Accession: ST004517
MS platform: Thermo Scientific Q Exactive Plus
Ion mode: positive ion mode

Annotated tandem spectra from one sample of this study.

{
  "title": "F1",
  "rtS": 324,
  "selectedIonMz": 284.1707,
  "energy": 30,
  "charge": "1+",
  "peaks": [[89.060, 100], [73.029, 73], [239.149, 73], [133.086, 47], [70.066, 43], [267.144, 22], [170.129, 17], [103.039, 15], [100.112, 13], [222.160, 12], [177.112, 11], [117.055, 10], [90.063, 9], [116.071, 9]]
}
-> Ion formula C11H26NO7+; adduct and structure open. Estimated probability 0.99.
Peaks: 267.144 = C11H23O7+ loss of NH3; 239.149 = C10H23O6+ loss of CH3NO; 177.112 = C8H17O4+; 117.055 = C5H9O3+; 103.039 = C4H7O3+; 89.060 = C4H9O2+; 73.029 = C3H5O2+

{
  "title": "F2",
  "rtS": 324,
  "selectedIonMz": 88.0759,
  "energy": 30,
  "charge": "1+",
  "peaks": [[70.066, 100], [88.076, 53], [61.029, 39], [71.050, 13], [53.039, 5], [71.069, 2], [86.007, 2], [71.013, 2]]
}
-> C4H10NO+; most likely C4H9NO as [M+H]+. No structure assigned. Estimated probability 0.93.
Ranked candidates for C4H9NO [M+H]+: 3-iminobutan-2-ol, CC(=N)C(C)O, p=0.13; 4-iminobutan-2-ol, CC(O)CC=N, p=0.08; 4-iminobutan-1-ol, N=CCCCO, p=0.05; not listed, p=0.74
Peaks: 88.076 = precursor; 71.050 = C4H7O+ loss of NH3; 70.066 = C4H8N+ loss of H2O; 53.039 = C4H5+ loss of H2O + NH3

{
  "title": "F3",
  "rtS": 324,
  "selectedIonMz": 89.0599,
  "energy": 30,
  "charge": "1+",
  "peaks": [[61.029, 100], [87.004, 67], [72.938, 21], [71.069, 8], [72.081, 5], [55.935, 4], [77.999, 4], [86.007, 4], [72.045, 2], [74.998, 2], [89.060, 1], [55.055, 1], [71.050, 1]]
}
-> Ion formula C4H9O2+; adduct and structure open. Possibly formed in the source. Estimated probability 0.90.
Peaks: 89.060 = precursor; 61.029 = C2H5O2+ loss of C2H4
